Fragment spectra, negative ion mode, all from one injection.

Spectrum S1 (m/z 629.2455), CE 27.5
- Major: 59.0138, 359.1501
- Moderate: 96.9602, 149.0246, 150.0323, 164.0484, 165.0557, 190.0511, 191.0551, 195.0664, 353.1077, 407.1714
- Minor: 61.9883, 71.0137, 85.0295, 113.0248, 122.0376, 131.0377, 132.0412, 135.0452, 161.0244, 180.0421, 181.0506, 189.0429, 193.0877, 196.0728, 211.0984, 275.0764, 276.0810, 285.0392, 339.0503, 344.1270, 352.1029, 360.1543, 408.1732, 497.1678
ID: C29H41O15-; most likely C27H38O13 as [M+CH3COO]-. No structure assigned. Estimated probability 0.93.
Chance of each structure for C27H38O13 [M+CH3COO]-: 0.49 COc1cc(C(O)C(CO)Oc2c(OC)cc(CCCO)cc2OC)ccc1OC1OC(CO)C(O)C(O)C1O; 0.51 not listed

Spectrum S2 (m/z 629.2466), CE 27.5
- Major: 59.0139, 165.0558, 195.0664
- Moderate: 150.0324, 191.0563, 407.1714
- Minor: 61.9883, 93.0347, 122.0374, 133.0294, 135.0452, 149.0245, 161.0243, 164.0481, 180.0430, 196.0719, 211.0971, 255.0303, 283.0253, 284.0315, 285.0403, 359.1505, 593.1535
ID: C29H41O15-; most likely C27H38O13 as [M+CH3COO]-. No structure assigned. Estimated probability 0.93.
Chance of each structure for C27H38O13 [M+CH3COO]-: 0.49 COc1cc(C(O)C(CO)Oc2c(OC)cc(CCCO)cc2OC)ccc1OC1OC(CO)C(O)C(O)C1O; 0.51 not listed

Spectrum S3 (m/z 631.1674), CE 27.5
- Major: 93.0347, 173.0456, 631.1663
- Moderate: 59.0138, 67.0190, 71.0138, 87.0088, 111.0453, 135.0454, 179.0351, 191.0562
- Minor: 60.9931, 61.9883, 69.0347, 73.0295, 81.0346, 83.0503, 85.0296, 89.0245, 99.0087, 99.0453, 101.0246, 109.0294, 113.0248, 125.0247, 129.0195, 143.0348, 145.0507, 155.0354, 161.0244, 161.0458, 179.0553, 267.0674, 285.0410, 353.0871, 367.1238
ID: Fragment formulas: 191.0562 C7H11O6-, 179.0351 C9H7O4-, 173.0456 C7H9O5-, 135.0454 C8H7O2-, 93.0347 C6H5O-, 87.0088 C3H3O3-. C30H31O15-; most likely C30H32O15 as [M-H]-. No structure assigned. Estimated probability 0.97.

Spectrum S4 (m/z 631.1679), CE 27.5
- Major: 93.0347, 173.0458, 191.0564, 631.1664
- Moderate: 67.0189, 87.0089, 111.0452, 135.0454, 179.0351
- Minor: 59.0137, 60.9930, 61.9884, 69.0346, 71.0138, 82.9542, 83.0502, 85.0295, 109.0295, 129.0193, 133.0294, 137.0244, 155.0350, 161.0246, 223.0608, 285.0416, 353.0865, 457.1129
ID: C30H31O15-; most likely C30H32O15 as [M-H]-. No structure assigned. Estimated probability 0.98.

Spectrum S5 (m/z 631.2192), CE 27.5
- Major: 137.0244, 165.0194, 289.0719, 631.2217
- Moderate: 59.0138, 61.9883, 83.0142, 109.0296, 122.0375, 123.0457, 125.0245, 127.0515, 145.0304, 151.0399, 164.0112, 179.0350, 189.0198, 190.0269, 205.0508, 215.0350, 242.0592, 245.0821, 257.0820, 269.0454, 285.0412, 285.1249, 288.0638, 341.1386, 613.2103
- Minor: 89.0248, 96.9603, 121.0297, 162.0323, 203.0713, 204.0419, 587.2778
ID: Composition C35H35O11-; not identified further. Estimated probability 0.93.

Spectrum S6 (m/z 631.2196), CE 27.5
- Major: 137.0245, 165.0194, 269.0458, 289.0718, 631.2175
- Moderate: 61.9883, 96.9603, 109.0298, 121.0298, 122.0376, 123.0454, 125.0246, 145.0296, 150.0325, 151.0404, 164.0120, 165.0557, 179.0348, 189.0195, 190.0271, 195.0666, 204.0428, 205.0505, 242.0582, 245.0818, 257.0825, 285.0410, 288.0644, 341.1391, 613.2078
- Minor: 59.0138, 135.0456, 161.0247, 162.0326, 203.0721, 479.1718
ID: Composition C35H35O11-; not identified further. Estimated probability 0.93.

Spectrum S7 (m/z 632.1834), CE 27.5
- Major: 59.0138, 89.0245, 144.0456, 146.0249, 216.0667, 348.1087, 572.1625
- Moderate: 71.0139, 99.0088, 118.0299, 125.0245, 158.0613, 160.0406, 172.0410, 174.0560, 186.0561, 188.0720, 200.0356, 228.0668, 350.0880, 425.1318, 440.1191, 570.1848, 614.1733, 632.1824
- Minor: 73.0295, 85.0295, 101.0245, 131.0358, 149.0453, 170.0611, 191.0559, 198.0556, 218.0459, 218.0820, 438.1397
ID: Main product ions: 572.1625 C24H30NO15-, 348.1087 C17H18NO7-, 216.0667 C12H10NO3-, 144.0456 C9H6NO-, 89.0245 C3H5O3-, 59.0138 C2H3O2-. Composition C26H34NO17-; not identified further. Estimated probability 0.95.

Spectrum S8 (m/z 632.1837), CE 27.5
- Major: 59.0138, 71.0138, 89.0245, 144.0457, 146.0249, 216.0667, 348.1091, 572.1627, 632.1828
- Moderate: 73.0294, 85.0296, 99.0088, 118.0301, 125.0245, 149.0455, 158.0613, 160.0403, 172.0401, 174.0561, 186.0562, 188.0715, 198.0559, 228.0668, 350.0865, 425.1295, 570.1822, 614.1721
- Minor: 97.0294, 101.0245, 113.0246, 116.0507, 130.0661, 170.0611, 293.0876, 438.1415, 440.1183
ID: Composition C26H34NO17-; not identified further. Estimated probability 0.95.

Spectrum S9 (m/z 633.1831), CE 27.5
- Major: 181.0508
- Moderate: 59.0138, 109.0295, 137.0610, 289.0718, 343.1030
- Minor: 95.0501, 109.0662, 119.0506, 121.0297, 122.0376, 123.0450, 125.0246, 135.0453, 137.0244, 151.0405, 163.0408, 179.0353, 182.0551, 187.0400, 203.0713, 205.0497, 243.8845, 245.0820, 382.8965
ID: Tentative composition C30H33O15-. Estimated probability 0.84.

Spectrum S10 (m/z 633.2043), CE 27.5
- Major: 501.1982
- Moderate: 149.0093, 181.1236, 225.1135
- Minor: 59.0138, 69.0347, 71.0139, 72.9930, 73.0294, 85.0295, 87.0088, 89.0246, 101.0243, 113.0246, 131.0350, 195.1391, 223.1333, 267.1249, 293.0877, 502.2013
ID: Tentative composition C27H37O17-. Estimated probability 0.85.

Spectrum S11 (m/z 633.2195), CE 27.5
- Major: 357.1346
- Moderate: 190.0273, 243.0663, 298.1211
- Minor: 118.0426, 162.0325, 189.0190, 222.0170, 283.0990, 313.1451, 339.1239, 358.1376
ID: Tentative composition C31H37O14-. Estimated probability 0.79.

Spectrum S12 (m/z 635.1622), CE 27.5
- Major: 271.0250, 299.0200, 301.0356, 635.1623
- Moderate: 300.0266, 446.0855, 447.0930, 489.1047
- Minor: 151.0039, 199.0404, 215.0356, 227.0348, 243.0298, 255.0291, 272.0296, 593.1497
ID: C29H31O16-; most likely C29H32O16 as [M-H]-. No structure assigned. Estimated probability 1.00.

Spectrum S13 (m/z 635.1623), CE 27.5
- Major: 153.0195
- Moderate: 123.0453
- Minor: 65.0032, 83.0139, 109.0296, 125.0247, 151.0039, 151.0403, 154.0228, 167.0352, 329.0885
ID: Tentative composition C29H31O16-. Estimated probability 0.85.

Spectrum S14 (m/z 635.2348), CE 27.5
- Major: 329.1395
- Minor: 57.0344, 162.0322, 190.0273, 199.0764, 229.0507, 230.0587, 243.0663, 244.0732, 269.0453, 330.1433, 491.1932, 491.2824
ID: Tentative composition C31H39O14-. Estimated probability 0.76.

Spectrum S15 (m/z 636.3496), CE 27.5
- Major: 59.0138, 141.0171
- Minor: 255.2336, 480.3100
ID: Unknown.

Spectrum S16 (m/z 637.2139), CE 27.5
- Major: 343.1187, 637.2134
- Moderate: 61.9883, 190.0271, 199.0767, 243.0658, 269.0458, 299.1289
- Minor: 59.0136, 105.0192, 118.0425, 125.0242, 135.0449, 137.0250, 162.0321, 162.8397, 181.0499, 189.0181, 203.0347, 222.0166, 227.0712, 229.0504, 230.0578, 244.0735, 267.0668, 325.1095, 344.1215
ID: Tentative composition C30H37O15-. Estimated probability 0.83.

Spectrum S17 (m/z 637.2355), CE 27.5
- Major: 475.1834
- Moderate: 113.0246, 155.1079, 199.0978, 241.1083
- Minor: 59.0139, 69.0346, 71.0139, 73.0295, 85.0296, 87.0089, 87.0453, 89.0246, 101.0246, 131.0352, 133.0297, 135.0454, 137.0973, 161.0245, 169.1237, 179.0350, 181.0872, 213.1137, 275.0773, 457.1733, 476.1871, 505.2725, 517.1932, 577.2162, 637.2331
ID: Tentative composition C27H41O17-. Estimated probability 0.79.

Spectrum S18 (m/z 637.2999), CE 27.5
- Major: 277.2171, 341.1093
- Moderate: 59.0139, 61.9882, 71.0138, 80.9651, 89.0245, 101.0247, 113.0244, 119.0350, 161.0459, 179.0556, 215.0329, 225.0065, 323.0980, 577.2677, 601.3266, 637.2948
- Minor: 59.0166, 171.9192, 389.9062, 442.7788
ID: Composition C30H50ClO12-; not identified further. Estimated probability 0.95.

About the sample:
Organism listed for the study: Clematis chinensis
MS platform: Q Exactive
Data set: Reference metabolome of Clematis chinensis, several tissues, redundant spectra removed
